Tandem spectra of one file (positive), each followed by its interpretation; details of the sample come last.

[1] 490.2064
VERY STRONG, over 60%: m/z 328.1550 [C19H22NO4+], 490.2078 [C25H32NO9+ precursor]
STRONG, 25 to 60%: m/z 178.0862 [C10H12NO2+], 192.1019 [C11H14NO2+]
MEDIUM, 5 to 25%: m/z 151.0757 [C9H11O2+], 328.1179 [C18H18NO5+]
WEAK, up to 5%: m/z 70.0660, 99.0449, 120.0447, 174.0553, 176.0715, 190.0869, 306.2562, 313.0953, 313.1329
Result: Ion C25H32NO9+, likely [M+H]+ of C25H31NO9; structure open. Likely class: Protoberberine alkaloids and derivatives. CE 27.5.

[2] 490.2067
VERY STRONG, over 60%: m/z 192.1019 [C11H14NO2+], 328.1552 [C19H22NO4+], 490.2086 [C25H32NO9+ precursor]
STRONG, 25 to 60%: m/z 328.1180 [C18H18NO5+]
MEDIUM, 5 to 25%: m/z 177.0546 [C10H9O3+], 178.0866 [C10H12NO2+], 313.0947
WEAK, up to 5%: m/z 145.0285 [C9H5O2+], 151.0750, 174.0547 [C10H8NO2+], 190.0865, 278.0811, 295.0845, 296.0938, 298.0716, 369.1192
Result: Ion formula C25H32NO9+; adduct and structure open. Likely class: Protoberberine alkaloids and derivatives. CE 27.5.

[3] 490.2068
VERY STRONG, over 60%: m/z 328.1553 [C19H22NO4+], 490.2080 [C25H32NO9+ precursor]
STRONG, 25 to 60%: m/z 178.0863 [C10H12NO2+], 192.1019 [C11H14NO2+], 328.1180 [C18H18NO5+]
MEDIUM, 5 to 25%: m/z 151.0753 [C9H11O2+]
WEAK, up to 5%: m/z 174.0554 [C10H8NO2+], 177.0560, 278.0803, 295.0860, 296.0920, 298.0701, 313.0947, 313.1292
Result: Ion formula C25H32NO9+; adduct and structure open. Likely class: Protoberberine alkaloids and derivatives. CE 27.5.

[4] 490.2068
VERY STRONG, over 60%: m/z 490.2073 [C25H32NO9+ precursor]
STRONG, 25 to 60%: m/z 190.0862 [C11H12NO2+]
MEDIUM, 5 to 25%: m/z 145.0286 [C9H5O2+], 151.0757 [C9H11O2+], 177.0546 [C10H9O3+], 191.0939 [C11H13NO2+•], 192.1015 [C11H14NO2+], 208.0967 [C11H14NO3+], 328.1183 [C18H18NO5+], 328.1553 [C19H22NO4+], 400.1751 [C22H26NO6+ (loss of C3H6O3)], 472.1969 [C25H30NO8+ (loss of H2O)]
WEAK, up to 5%: m/z 58.0661 [C3H8N+], 85.0291 [C4H5O2+], 131.0496, 137.0598 [C8H9O2+], 145.0650 [C10H9O+], 161.0597, 163.0758 [C10H11O2+], 173.0599 [C11H9O2+], 178.0862 [C10H12NO2+], 179.0705 [C10H11O3+], 191.0708 [C11H11O3+], 194.1179 [C11H16NO2+], 215.0707 [C13H11O3+], 291.1024, 369.1191 [C17H21O9+], 382.1657 [C22H24NO5+]
Result: Ion formula C25H32NO9+; adduct and structure open. CE 27.5.

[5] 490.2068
VERY STRONG, over 60%: m/z 328.1539 [C19H22NO4+], 490.2072 [C25H32NO9+ precursor]
STRONG, 25 to 60%: m/z 178.0861 [C10H12NO2+], 192.1018 [C11H14NO2+]
MEDIUM, 5 to 25%: m/z 313.1299, 328.1194 [C18H18NO5+]
WEAK, up to 5%: m/z 151.0753, 165.0911, 176.0701, 312.1226 [C18H18NO4+]
Result: Ion formula C25H32NO9+; adduct and structure open. Likely class: Protoberberine alkaloids and derivatives. CE 27.5.

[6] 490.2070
VERY STRONG, over 60%: m/z 490.2072 [C25H32NO9+ precursor]
MEDIUM, 5 to 25%: m/z 151.0753 [C9H11O2+], 177.0546 [C10H9O3+], 178.0862 [C10H12NO2+], 190.0862 [C11H12NO2+], 191.0941 [C11H13NO2+•], 192.1024 [C11H14NO2+], 208.0968 [C11H14NO3+], 328.1540 [C19H22NO4+], 400.1748 [C22H26NO6+ (loss of C3H6O3)]
WEAK, up to 5%: m/z 85.0291, 137.0591 [C8H9O2+], 145.0285 [C9H5O2+], 161.0604, 173.0597 [C11H9O2+], 179.0712 [C10H11O3+], 180.1031, 191.0706 [C11H11O3+], 194.1176, 203.0713 [C12H11O3+], 215.0706 [C13H11O3+], 265.0854 [C17H13O3+], 291.1022, 313.1313, 328.1180 [C18H18NO5+], 369.1278, 382.1649 [C22H24NO5+], 472.1982 [C25H30NO8+ (loss of H2O)]
Result: Ion formula C25H32NO9+; adduct and structure open. CE 27.5.

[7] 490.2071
VERY STRONG, over 60%: m/z 328.1549 [C19H22NO4+], 490.2080 [C25H32NO9+ precursor]
STRONG, 25 to 60%: m/z 178.0863 [C10H12NO2+], 192.1020 [C11H14NO2+], 328.1177 [C18H18NO5+]
MEDIUM, 5 to 25%: m/z 151.0753 [C9H11O2+]
WEAK, up to 5%: m/z 99.0449, 164.0704 [C9H10NO2+], 174.0554, 176.0705, 295.0845, 296.0925, 313.0948, 313.1317, 346.1857, 444.2241
Result: Ion formula C25H32NO9+; adduct and structure open. Likely class: Protoberberine alkaloids and derivatives. CE 27.5.

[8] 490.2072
VERY STRONG, over 60%: m/z 328.1540 [C19H22NO4+], 490.2082 [C25H32NO9+ precursor]
STRONG, 25 to 60%: m/z 178.0862 [C10H12NO2+]
MEDIUM, 5 to 25%: m/z 151.0754 [C9H11O2+], 164.0707 [C9H10NO2+], 190.0864 [C11H12NO2+], 313.1313, 328.1183 [C18H18NO5+]
WEAK, up to 5%: m/z 58.0661, 99.0450, 120.0454, 137.0597, 141.0007, 191.0948, 208.0970 [C11H14NO3+], 312.1229, 400.1748 [C22H26NO6+ (loss of C3H6O3)]
Result: Ion formula C25H32NO9+; adduct and structure open. Likely class: Protoberberine alkaloids and derivatives. CE 27.5.

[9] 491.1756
VERY STRONG, over 60%: m/z 175.0390 [C10H7O3+], 207.0652 [C11H11O4+]
MEDIUM, 5 to 25%: m/z 119.0494 [C8H7O+], 147.0440 [C9H7O2+], 369.1177 [C17H21O9+]
WEAK, up to 5%: m/z 81.0343, 91.0549, 109.0290, 157.0393, 339.1104, 340.1133, 351.1075, 355.1365
Result: Ion C21H31O13+, likely [M+H]+ of C21H30O13; structure open. CE 27.5.
Chance of each structure for C21H30O13 [M+H]+: COc1cc(C=CC(=O)OCC2OC(OCC(O)C(O)CO)C(O)C(O)C2O)cc(OC)c1O (in silico) 0.20 | other 0.80

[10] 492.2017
VERY STRONG, over 60%: m/z 320.0917 [C19H14NO4+]
STRONG, 25 to 60%: m/z 492.2034 [C28H30NO7+ precursor]
WEAK, up to 5%: m/z 121.0640, 292.0963, 321.0970, 322.1059, 334.1077, 336.1237, 350.1401
Result: Ion formula probably C28H30NO7+. CE 27.5.

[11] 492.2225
VERY STRONG, over 60%: m/z 192.1019 [C11H14NO2+], 492.2231 [C25H34NO9+ precursor]
MEDIUM, 5 to 25%: m/z 137.0598 [C8H9O2+], 143.0492 [C10H7O+], 175.0753 [C11H11O2+], 299.1277 [C18H19O4+], 330.1696 [C19H24NO4+], 354.1552 [C17H24NO7+]
WEAK, up to 5%: m/z 85.0291, 151.0753 [C9H11O2+], 163.0751, 177.0781, 207.0806, 235.0751, 239.1064, 255.1023, 267.1015 [C17H15O3+], 287.1289
Result: Ion C25H34NO9+, likely [M+H]+ of C25H33NO9; structure open. Likely class: Isoquinolines and derivatives. CE 27.5.

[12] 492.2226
VERY STRONG, over 60%: m/z 192.1019 [C11H14NO2+], 492.2244 [C25H34NO9+ precursor]
MEDIUM, 5 to 25%: m/z 137.0598 [C8H9O2+], 175.0753 [C11H11O2+], 285.1120 [C17H17O4+], 299.1284 [C18H19O4+], 330.1342 [C18H20NO5+], 330.1713 [C19H24NO4+]
WEAK, up to 5%: m/z 58.0661, 61.0294, 69.0344, 81.0343, 85.0293 [C4H5O2+], 97.0293, 99.0446, 107.0499, 121.0652, 127.0396, 143.0490 [C10H7O+], 151.0753 [C9H11O2+], 163.0748 [C10H11O2+], 177.0785, 197.0965, 207.0808, 235.0752 [C16H11O2+], 267.1031, 315.1125
Result: Ion C25H34NO9+, likely [M+H]+ of C25H33NO9; structure open. Likely class: Isoquinolines and derivatives. CE 27.5.

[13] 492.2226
VERY STRONG, over 60%: m/z 192.1019 [C11H14NO2+], 492.2228 [C25H34NO9+ precursor]
MEDIUM, 5 to 25%: m/z 85.0291 [C4H5O2+], 121.0648 [C8H9O+], 137.0597 [C8H9O2+], 143.0490 [C10H7O+], 175.0752 [C11H11O2+], 299.1281 [C18H19O4+], 330.1699 [C19H24NO4+]
WEAK, up to 5%: m/z 69.0343, 97.0289, 151.0755, 166.0861, 177.0781, 235.0758, 255.1014, 267.1021, 330.1346
Result: Ion C25H34NO9+, likely [M+H]+ of C25H33NO9; structure open. Likely class: Isoquinolines and derivatives. CE 27.5.

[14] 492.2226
VERY STRONG, over 60%: m/z 192.1018 [C11H14NO2+], 492.2230 [C25H34NO9+ precursor]
STRONG, 25 to 60%: m/z 137.0597 [C8H9O2+], 175.0752 [C11H11O2+]
MEDIUM, 5 to 25%: m/z 143.0491 [C10H7O+], 151.0752 [C9H11O2+], 299.1282 [C18H19O4+], 330.1706 [C19H24NO4+], 354.1545 [C17H24NO7+]
WEAK, up to 5%: m/z 69.0344, 85.0291, 163.0748, 177.0788, 207.0805, 235.0755, 239.1068, 255.1021, 267.1029 [C17H15O3+], 330.1332
Result: Ion C25H34NO9+, likely [M+H]+ of C25H33NO9; structure open. Likely class: Isoquinolines and derivatives. CE 27.5.

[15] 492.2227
VERY STRONG, over 60%: m/z 192.1019 [C11H14NO2+], 492.2234 [C25H34NO9+ precursor]
STRONG, 25 to 60%: m/z 137.0598 [C8H9O2+], 175.0754 [C11H11O2+]
MEDIUM, 5 to 25%: m/z 143.0491 [C10H7O+], 151.0753 [C9H11O2+], 299.1275 [C18H19O4+], 330.1693 [C19H24NO4+], 354.1546 [C17H24NO7+]
WEAK, up to 5%: m/z 85.0292, 163.0754, 177.0777, 178.0858, 235.0753, 239.1064, 267.1010, 287.1276, 330.1324
Result: Ion formula C25H34NO9+; adduct and structure open. Likely class: Isoquinolines and derivatives. CE 27.5.

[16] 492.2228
VERY STRONG, over 60%: m/z 192.1019 [C11H14NO2+], 492.2235 [C25H34NO9+ precursor]
MEDIUM, 5 to 25%: m/z 85.0290 [C4H5O2+], 137.0598 [C8H9O2+], 143.0489 [C10H7O+], 175.0752 [C11H11O2+], 299.1279 [C18H19O4+], 330.1707 [C19H24NO4+]
WEAK, up to 5%: m/z 69.0344, 70.0660, 81.0344, 97.0289, 99.0444, 151.0755 [C9H11O2+], 163.0756, 177.0787, 239.1069, 267.1021, 287.1298, 330.1328
Result: Ion C25H34NO9+, likely [M+H]+ of C25H33NO9; structure open. Likely class: Isoquinolines and derivatives. CE 27.5.

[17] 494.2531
VERY STRONG, over 60%: m/z 338.1384 [C20H20NO4+], 494.2536 [C29H36NO6+ precursor]
STRONG, 25 to 60%: m/z 323.1150 [C19H17NO4+•]
MEDIUM, 5 to 25%: m/z 294.1120 [C18H16NO3+], 308.0917 [C18H14NO4+], 322.1067 [C19H16NO4+], 336.1230 [C20H18NO4+]
WEAK, up to 5%: m/z 58.0660, 176.0704 [C10H10NO2+], 279.9841, 306.1119, 308.1258, 320.0922, 321.0979, 323.1527, 336.0857, 337.1309, 352.1548, 396.1455, 438.1911, 464.2445, 466.1849
Result: Ion formula C29H36NO6+; adduct and structure open. CE 27.5.

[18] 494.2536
VERY STRONG, over 60%: m/z 336.1229 [C20H18NO4+], 494.2542 [C29H36NO6+ precursor]
MEDIUM, 5 to 25%: m/z 320.0910 [C19H14NO4+], 321.0992 [C19H15NO4+•], 322.1074 [C19H16NO4+], 333.1357 [C21H19NO3+•], 350.1384 [C21H20NO4+], 351.1458 [C21H21NO4+•], 364.1534 [C22H22NO4+], 462.2269 [C28H32NO5+ (loss of CH4O)], 464.2077 [C27H30NO6+ (loss of C2H6)]
WEAK, up to 5%: m/z 192.1022, 212.2511, 292.0970 [C18H14NO3+], 307.0837, 322.1440, 332.1303, 334.1076, 335.1147, 337.1287, 338.1336, 346.1443 [C22H20NO3+], 378.1701 [C23H24NO4+], 420.2180 [C26H30NO4+ (loss of C3H6O2)], 450.2307, 476.6703, 478.2234 [C28H32NO6+ (loss of CH4)]
Result: Ion formula C29H36NO6+; adduct and structure open. CE 27.5.

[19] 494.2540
VERY STRONG, over 60%: m/z 338.1385 [C20H20NO4+], 494.2543 [C29H36NO6+ precursor]
STRONG, 25 to 60%: m/z 323.1152 [C19H17NO4+•]
MEDIUM, 5 to 25%: m/z 176.0709 [C10H10NO2+], 294.1122 [C18H16NO3+], 320.0914 [C19H14NO4+], 322.1074 [C19H16NO4+], 336.1223 [C20H18NO4+]
WEAK, up to 5%: m/z 58.0661, 81.0707, 107.0860, 245.1181, 308.0924 [C18H14NO4+], 318.0783, 321.1006, 334.1081 [C20H16NO4+], 336.0868, 349.1005, 350.7355
Result: Ion formula C29H36NO6+; adduct and structure open. CE 27.5.

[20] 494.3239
VERY STRONG, over 60%: m/z 339.2893 [C21H39O3+]
MEDIUM, 5 to 25%: m/z 55.0552 [C4H7+], 57.0345 [C3H5O+], 57.0709 [C4H9+], 58.0661 [C3H8N+], 67.0552 [C5H7+], 69.0707 [C5H9+], 71.0864 [C5H11+], 81.0705 [C6H9+], 83.0863 [C6H11+], 93.0705 [C7H9+], 95.0861 [C7H11+], 97.1017 [C7H13+], 107.0860 [C8H11+], 109.1014 [C8H13+], 121.1013 [C9H13+], 135.1170 [C10H15+], 156.0418 [C3H11NO4P+]
WEAK, up to 5%: m/z 79.0548, 85.0654, 85.1018 [C6H13+], 97.0653, 104.1073, 111.1173 [C8H15+], 123.1171, 149.1331, 346.8313, 494.3244 [C24H49NO7P+ precursor]
Result: Ion C24H49NO7P+, likely [M+H]+ of C24H48NO7P; structure open. Likely class: Glycerophospholipids. CE 27.5.
Chance of each structure for C24H48NO7P [M+H]+: CCCCCCCCC=CCCCCCCCC(=O)OCC(O)COP(=O)(O)OCCNC (in silico) 0.12 | other 0.88

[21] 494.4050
VERY STRONG, over 60%: m/z 494.4055 [C26H56NO7+ precursor]
STRONG, 25 to 60%: m/z 344.3162 [C20H42NO3+], 388.3420 [C22H46NO4+]
MEDIUM, 5 to 25%: m/z 70.0660 [C4H8N+], 89.0603, 114.0916 [C6H12NO+], 238.2535 [C16H32N+]
WEAK, up to 5%: m/z 57.0708 [C4H9+], 58.0660 [C3H8N+], 67.0555, 71.0863, 72.0817, 84.0815 [C5H10N+], 86.0606, 86.0970 [C5H12N+], 102.1339, 154.1234, 176.1290 [C8H18NO3+], 190.1446 [C9H20NO3+], 212.2380 [C14H30N+], 220.1550, 234.1694, 240.2705, 256.2637, 300.2913, 336.1237, 352.1544, 388.3891
Result: Ion C26H56NO7+, likely [M+H]+ of C26H55NO7; structure open. CE 27.5.
Chance of each structure for C26H55NO7 [M+H]+: CCCCCCCCCCCCN(CCOCCOCCO)CCOCCOCCOCCO (in silico) 0.22 | other 0.78

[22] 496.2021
VERY STRONG, over 60%: m/z 137.0598 [C8H9O2+]
STRONG, 25 to 60%: m/z 85.0291 [C4H5O2+]
MEDIUM, 5 to 25%: m/z 91.0550 [C7H7+], 97.0288 [C5H5O2+], 127.0391 [C6H7O3+], 145.0498 [C6H9O4+], 155.0703, 163.0600 [C6H11O5+], 281.1025, 317.1235 [C14H21O8+]
WEAK, up to 5%: m/z 61.0293 [C2H5O2+], 69.0342 [C4H5O+], 73.0291 [C3H5O2+], 81.0342 [C5H5O+], 91.0392 [C3H7O3+], 99.0446 [C5H7O2+], 109.0286 [C6H5O2+], 119.0494, 129.1025, 137.0235, 151.0755 [C9H11O2+], 179.0708 [C10H11O3+], 199.0760 [C13H11O2+], 203.0701 [C12H11O3+], 217.0861 [C13H13O3+], 263.0913 [C14H15O5+], 299.1130 [C14H19O7+], 325.1126 [C12H21O10+]
Result: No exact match. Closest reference: Benzyl gentiobioside, OCC1OC(OCC2OC(OCc3ccccc3)C(O)C(O)C2O)C(O)C(O)C1O ([M+NH4]+ 450.1970), shifted by +46.0055 (+CH2O2). So [M+NH4]+ of C20H30O13. The link is tentative. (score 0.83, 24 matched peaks). CE 27.5.

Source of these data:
Organism listed for the study: Coptis chinensis
Mass spectrometer: Q Exactive
Study: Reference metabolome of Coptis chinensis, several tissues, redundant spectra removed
